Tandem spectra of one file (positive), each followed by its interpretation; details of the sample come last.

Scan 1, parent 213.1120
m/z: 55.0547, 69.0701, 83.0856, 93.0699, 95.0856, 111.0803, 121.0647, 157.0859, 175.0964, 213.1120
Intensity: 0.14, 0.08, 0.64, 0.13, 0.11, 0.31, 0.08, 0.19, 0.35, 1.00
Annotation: Composition C11H17O4+; not identified further. Estimated probability 0.99. tR 8.3 min.
Ranked candidates: 8-oxo-8-prop-2-ynoxyoctanoic acid, C#CCOC(=O)CCCCCCC(=O)O as [M+H]+ 26% | 8-(oxiran-2-ylmethoxy)-8-oxooctanoic acid, O=C(O)CCCCCCC(=O)OCC1CO1 as [M+H-H2O]+ 12% | none of these 62%

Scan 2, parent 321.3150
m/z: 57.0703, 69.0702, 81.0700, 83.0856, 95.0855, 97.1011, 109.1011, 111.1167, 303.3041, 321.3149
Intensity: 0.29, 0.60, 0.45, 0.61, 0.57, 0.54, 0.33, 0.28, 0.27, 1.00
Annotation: Fragment formulas: 109.1011 C8H13+, 97.1011 C7H13+, 95.0855 C7H11+, 83.0856 C6H11+, 81.0700 C6H9+, 69.0702 C5H9+. Composition C22H41O+; not identified further. Class: Fatty Acyls. Estimated probability 1.00. tR 9.1 min.

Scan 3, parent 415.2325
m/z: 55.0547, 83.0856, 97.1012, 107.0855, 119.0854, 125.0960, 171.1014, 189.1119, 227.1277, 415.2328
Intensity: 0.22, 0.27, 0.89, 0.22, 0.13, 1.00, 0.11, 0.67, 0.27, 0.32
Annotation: Fragments: 227.1277 C12H19O4+, 189.1119 C9H17O4+, 125.0960 C8H13O+, 97.1012 C7H13+, 83.0856 C6H11+, 55.0547 C4H7+. Composition C21H35O8+; not identified further. Estimated probability 0.94. tR 8.9 min.

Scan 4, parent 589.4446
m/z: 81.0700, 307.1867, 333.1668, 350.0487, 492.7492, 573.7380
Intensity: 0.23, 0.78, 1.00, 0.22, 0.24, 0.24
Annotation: No annotation. tR 9.3 min.

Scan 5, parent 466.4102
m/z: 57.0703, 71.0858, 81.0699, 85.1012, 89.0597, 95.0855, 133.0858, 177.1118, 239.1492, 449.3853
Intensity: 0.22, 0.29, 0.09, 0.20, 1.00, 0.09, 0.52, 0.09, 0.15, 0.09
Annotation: Likely formula C25H52O6 ([M+NH4]+, ion C25H56NO6+). Class: Organooxygen compounds. Estimated probability 0.94. tR 8.3 min.
Ranked candidates for C25H52O6 [M+NH4]+: CCCCCCCCCCCCCCCOCCOCCOCCOCCOCCO 30% | none of these 70%

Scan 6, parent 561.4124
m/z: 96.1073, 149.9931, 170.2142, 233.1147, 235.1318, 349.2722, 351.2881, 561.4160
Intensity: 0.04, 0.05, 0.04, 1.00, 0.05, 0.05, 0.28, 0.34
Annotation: No annotation. tR 8.5 min.

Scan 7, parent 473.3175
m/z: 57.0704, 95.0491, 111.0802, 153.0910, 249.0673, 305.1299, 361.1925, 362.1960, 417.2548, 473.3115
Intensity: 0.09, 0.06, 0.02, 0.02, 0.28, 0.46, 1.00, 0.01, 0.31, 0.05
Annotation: Assigned ions: 361.1925 C21H30O3P+, 305.1299 C17H22O3P+. Likely formula C29H45O3P ([M+H]+, ion C29H46O3P+). Class: Benzene and substituted derivatives. Estimated probability 0.92. tR 9.1 min.
Ranked candidates for C29H45O3P [M+H]+: CC(C)(C)c1ccc(OP(C)(=O)Oc2ccc(C(C)(C)C)cc2C(C)(C)C)c(C(C)(C)C)c1 25% | bis(2,4-ditert-butylphenyl) methyl phosphite, COP(Oc1ccc(C(C)(C)C)cc1C(C)(C)C)Oc1ccc(C(C)(C)C)cc1C(C)(C)C 14% | Cc1cc(C(C)(C)C)c(OP(O)Oc2ccc(C(C)(C)C)cc2C(C)(C)C)c(C(C)(C)C)c1 11% | none of these 50%

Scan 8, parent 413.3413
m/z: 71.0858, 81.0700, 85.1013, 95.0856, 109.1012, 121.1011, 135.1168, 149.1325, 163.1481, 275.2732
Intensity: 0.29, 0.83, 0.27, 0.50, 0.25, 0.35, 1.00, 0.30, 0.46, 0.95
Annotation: Composition C28H45O2+; not identified further. Estimated probability 0.96. tR 8.7 min.

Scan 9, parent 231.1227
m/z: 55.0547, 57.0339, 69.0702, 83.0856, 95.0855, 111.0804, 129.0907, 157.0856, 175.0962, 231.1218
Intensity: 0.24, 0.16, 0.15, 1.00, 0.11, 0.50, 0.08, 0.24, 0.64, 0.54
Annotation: Composition C11H19O5+; not identified further. Estimated probability 0.99. tR 8.3 min.

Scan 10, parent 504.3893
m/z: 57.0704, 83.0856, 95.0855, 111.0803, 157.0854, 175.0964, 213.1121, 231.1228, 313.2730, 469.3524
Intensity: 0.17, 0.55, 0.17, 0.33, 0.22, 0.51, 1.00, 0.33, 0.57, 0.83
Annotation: Main product ions: 469.3524 C27H49O6+, 313.2730 C19H37O3+, 231.1228 C11H19O5+, 213.1121 C11H17O4+, 175.0964 C8H15O4+, 83.0856 C6H11+. Likely formula C27H50O7 ([M+NH4]+, ion C27H54NO7+). Class: Glycerolipids. Estimated probability 0.99. tR 8.3 min.

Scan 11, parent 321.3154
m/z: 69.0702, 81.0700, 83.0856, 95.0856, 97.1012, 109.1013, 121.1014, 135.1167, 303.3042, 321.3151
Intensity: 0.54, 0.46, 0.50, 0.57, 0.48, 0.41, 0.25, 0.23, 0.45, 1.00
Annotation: Composition C22H41O+; not identified further. Class: Fatty Acyls. Estimated probability 1.00. tR 8.2 min.

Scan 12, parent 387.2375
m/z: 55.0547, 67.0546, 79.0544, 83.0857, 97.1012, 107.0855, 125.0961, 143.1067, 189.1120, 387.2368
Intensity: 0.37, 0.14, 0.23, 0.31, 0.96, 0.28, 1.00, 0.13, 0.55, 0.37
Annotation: Composition C20H35O7+; not identified further. Estimated probability 1.00. tR 9.0 min.

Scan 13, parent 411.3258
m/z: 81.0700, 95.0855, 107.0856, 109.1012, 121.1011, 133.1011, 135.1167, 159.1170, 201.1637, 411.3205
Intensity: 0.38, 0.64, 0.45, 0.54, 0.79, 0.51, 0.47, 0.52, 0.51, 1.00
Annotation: Unassigned. tR 8.3 min.

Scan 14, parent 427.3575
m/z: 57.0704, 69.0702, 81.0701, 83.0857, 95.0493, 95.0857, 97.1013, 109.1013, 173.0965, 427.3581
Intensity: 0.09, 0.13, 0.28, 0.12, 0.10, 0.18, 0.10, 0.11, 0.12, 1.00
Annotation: Composition C29H47O2+; not identified further. Class: Steroids and steroid derivatives. Estimated probability 0.98. tR 8.5 min.
Ranked candidates for C29H46O2 [M+H]+: CCC(CCC(C)C1CCC2(C)C1CCC1C2CC(=O)C2=CC(=O)CCC21C)C(C)C 7% | CCC(CCC(C)C1CCC2C3=CC(=O)C4CC(=O)CCC4(C)C3CCC21C)C(C)C (in silico) 6% | none of these 87%

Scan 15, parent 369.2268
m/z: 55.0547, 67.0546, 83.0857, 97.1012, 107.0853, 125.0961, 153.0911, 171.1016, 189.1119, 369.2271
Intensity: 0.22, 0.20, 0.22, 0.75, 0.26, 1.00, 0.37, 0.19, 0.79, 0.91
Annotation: Composition C20H33O6+; not identified further. Estimated probability 0.98. tR 9.0 min.

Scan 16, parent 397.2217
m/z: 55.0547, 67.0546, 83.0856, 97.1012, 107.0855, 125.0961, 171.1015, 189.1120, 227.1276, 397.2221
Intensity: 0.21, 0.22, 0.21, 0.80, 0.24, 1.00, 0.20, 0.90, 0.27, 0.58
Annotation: Composition C21H33O7+; not identified further. This ion alone may not settle the call. Estimated probability 0.91. tR 8.9 min.

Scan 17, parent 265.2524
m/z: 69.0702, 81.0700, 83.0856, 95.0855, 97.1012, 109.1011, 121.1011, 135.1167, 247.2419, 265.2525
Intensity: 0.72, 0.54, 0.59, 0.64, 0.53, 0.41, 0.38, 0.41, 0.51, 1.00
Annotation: Main product ions: 95.0855 C7H11+, 83.0856 C6H11+, 81.0700 C6H9+, 69.0702 C5H9+. Composition C18H33O+; not identified further. Estimated probability 1.00. tR 8.4 min.

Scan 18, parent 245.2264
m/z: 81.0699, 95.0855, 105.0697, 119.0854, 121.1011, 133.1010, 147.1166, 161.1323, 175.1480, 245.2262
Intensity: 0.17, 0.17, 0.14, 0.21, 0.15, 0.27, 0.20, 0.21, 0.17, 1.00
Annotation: Main product ions: 161.1323 C12H17+, 133.1010 C10H13+, 119.0854 C9H11+. Composition C18H29+; not identified further. Estimated probability 1.00. tR 7.9 min.

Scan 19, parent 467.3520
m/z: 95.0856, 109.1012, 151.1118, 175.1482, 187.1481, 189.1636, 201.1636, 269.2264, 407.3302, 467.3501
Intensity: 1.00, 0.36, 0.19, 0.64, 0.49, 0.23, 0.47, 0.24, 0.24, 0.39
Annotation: Fragments: 201.1636 C15H21+, 187.1481 C14H19+, 175.1482 C13H19+, 95.0856 C7H11+. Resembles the [M+H-H2O]+ spectrum of methyl betulonate (C=C(C)C1CCC2(C(=O)OC)CCC3(C)C(CCC4C5(C)CCC(=O)C(C)(C)C5CCC43C)C12, m/z 451.3571); the precursor differs by +O. Ion formula C31H47O3+. Likely change: an extra oxygen (hydroxylated or oxidized form). The scaffold is a hypothesis. tR 8.6 min.

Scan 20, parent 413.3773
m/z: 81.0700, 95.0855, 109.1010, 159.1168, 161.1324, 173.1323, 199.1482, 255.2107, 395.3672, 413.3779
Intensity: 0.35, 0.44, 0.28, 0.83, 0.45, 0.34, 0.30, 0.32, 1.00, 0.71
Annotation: Composition C29H49O+; not identified further. Class: Steroids and steroid derivatives. Estimated probability 1.00. tR 9.1 min.

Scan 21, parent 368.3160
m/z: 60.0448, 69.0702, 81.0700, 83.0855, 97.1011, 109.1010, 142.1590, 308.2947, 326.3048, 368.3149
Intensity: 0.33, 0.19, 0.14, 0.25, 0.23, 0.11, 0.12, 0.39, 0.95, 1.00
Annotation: Peaks explained: 326.3048 C20H40NO2+, 308.2947 C20H38NO+, 83.0855 C6H11+, 60.0448 C2H6NO+. Tentative composition C22H42NO3+. Estimated probability 0.81. tR 7.9 min.

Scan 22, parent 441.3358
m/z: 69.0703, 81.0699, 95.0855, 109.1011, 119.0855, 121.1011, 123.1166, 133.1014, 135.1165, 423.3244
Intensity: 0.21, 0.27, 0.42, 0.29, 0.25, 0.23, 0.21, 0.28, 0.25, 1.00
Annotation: Composition C29H45O3+; not identified further. Estimated probability 1.00. tR 8.1 min.

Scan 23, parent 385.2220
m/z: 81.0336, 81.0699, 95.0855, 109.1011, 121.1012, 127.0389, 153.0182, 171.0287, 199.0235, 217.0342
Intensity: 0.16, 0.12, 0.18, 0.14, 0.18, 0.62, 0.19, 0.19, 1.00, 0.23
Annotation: Likely formula C20H32O7 ([M+H]+, ion C20H33O7+). Estimated probability 0.85. tR 8.0 min.

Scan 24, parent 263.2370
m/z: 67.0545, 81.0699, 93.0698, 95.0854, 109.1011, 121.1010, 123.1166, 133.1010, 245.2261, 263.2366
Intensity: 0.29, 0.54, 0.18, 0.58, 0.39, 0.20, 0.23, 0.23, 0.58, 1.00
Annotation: Composition C18H31O+; not identified further. Estimated probability 1.00. tR 7.9 min.

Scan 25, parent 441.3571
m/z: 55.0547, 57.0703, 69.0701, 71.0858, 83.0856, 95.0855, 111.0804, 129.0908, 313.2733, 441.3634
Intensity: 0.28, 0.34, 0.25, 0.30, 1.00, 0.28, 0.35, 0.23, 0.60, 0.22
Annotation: Tentative composition C26H49O5+. This ion alone may not settle the call. Estimated probability 0.80. tR 8.4 min.

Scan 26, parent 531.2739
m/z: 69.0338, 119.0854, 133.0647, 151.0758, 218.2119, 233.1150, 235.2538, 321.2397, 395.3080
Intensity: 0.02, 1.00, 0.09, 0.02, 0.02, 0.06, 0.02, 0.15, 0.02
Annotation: Not annotated. tR 8.0 min.

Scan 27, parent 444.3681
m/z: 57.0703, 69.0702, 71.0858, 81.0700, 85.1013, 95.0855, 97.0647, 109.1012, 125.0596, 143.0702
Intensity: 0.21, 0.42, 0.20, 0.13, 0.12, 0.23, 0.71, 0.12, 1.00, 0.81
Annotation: Composition C25H50NO5+; not identified further. Estimated probability 1.00. tR 9.0 min.

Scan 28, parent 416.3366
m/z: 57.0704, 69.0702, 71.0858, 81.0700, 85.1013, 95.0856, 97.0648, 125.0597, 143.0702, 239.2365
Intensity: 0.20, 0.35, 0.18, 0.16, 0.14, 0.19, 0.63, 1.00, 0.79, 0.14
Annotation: Fragment formulas: 143.0702 C7H11O3+, 125.0597 C7H9O2+. Composition C23H46NO5+; not identified further. Class: Fatty Acyls. Estimated probability 1.00. tR 8.4 min.

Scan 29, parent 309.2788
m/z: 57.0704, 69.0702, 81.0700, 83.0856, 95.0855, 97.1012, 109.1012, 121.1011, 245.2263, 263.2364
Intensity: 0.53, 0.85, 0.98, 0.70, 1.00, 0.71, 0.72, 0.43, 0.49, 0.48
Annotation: Peaks explained: 95.0855 C7H11+, 81.0700 C6H9+, 69.0702 C5H9+. Composition C20H37O2+; not identified further. Estimated probability 1.00. tR 7.9 min.

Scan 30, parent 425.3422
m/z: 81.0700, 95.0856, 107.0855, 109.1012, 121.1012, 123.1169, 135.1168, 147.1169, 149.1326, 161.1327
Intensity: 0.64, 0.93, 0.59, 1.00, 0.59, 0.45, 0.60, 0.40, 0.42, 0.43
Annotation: Composition C29H45O2+; not identified further. Class: Prenol lipids. Estimated probability 0.90. tR 8.6 min.

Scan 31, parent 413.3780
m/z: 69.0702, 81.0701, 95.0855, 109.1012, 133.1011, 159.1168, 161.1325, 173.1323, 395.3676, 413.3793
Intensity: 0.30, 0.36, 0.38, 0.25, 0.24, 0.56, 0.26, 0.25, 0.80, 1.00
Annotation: Main product ions: 395.3676 C29H47+, 159.1168 C12H15+, 95.0855 C7H11+. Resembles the [M+H-H2O]+ spectrum of 7alpha-Hydroxycholesterol (CC(C)CCCC(C)C1CCC2C3C(O)C=C4CC(O)CCC4(C)C3CCC12C, m/z 385.3465); the precursor differs by +C2H4. That gives C29H49O+. tR 8.6 min.

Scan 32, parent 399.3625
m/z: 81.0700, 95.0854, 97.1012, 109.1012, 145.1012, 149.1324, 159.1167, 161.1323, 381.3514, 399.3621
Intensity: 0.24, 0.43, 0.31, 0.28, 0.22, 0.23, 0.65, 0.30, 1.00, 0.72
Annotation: Main product ions: 381.3514 C28H45+, 159.1167 C12H15+, 97.1012 C7H13+, 95.0854 C7H11+. Composition C28H47O+; not identified further. Estimated probability 0.96. tR 8.9 min.
Ranked candidates: ergosta-5,7-dien-3betabeta-ol, CC(C)C(C)CCC(C)C1CCC2C3=CC=C4CC(O)CCC4(C)C3CCC21C as [M+H]+ 12% | CC(C)C(C)CCC(C)C1CCC2C3C(O)C(O)C4CC(O)CCC4(C)C3CCC12C as [M+H-2H2O]+ (in silico) 4% | 5beta,6beta-epoxy-campestan-3beta-ol, CC(C)C(C)CCC(C)C1CCC2C3CC4OC45CC(O)CCC5(C)C3CCC12C as [M+H-H2O]+ 4% | none of these 80%

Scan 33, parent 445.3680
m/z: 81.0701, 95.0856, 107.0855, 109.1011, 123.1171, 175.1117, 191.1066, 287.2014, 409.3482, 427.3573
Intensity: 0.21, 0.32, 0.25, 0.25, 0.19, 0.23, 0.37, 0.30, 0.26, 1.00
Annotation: Assigned ions: 427.3573 C29H47O2+, 175.1117 C12H15O+, 109.1011 C8H13+, 107.0855 C8H11+, 95.0856 C7H11+, 81.0701 C6H9+. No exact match. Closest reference: cholestan-6-oxo-3,5-diol (LMST01010126), CC(C)CCCC(C)C1CCC2C3CC(=O)C4(O)CC(O)CCC4(C)C3CCC12C ([M+H-H2O]+ 401.3414), shifted by +44.0262 (+C2H4O). Ion formula C29H49O3+. The formula is firmer than the structure. tR 8.2 min.

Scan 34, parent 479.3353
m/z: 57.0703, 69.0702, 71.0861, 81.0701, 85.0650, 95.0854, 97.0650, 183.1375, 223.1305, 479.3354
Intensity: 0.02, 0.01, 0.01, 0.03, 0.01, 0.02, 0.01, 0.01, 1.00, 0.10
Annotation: No confident match or formula. tR 8.7 min.

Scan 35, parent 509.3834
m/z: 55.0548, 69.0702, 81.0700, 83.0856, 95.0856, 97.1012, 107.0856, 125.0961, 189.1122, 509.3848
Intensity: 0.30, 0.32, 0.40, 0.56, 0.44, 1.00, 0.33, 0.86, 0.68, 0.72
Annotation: Assigned ions: 189.1122 C9H17O4+, 125.0961 C8H13O+, 97.1012 C7H13+, 95.0856 C7H11+, 83.0856 C6H11+, 81.0700 C6H9+. Tentative composition C30H53O6+. Estimated probability 0.59. tR 8.6 min.

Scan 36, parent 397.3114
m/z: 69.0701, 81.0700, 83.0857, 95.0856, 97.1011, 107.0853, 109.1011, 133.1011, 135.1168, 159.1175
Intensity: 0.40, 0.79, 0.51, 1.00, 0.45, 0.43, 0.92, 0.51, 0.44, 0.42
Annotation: Composition C27H41O2+; not identified further. Estimated probability 0.99. tR 8.1 min.

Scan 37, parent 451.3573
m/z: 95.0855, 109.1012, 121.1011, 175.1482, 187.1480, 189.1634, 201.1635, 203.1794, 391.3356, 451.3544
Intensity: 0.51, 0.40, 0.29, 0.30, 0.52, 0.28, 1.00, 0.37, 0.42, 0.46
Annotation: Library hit: methyl betulonate; C31H48O3; [M+H-H2O]+; C=C(C)C1CCC2(C(=O)OC)CCC3(C)C(CCC4C5(C)CCC(=O)C(C)(C)C5CCC43C)C12. tR 8.7 min.

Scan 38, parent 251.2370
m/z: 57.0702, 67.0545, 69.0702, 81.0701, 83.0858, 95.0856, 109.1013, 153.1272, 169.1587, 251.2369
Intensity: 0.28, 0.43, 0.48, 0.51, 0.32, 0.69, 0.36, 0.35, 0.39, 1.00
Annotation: Fragments: 95.0856 C7H11+, 81.0701 C6H9+, 69.0702 C5H9+. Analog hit: FA 18:1 | [M+H-H2O]+ | delta -14.0157 | -CH2. Ion formula C17H31O+. The link is tentative. tR 8.2 min.

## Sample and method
Source given for the study: environmental samples
Acquired on: Q Exactive
Run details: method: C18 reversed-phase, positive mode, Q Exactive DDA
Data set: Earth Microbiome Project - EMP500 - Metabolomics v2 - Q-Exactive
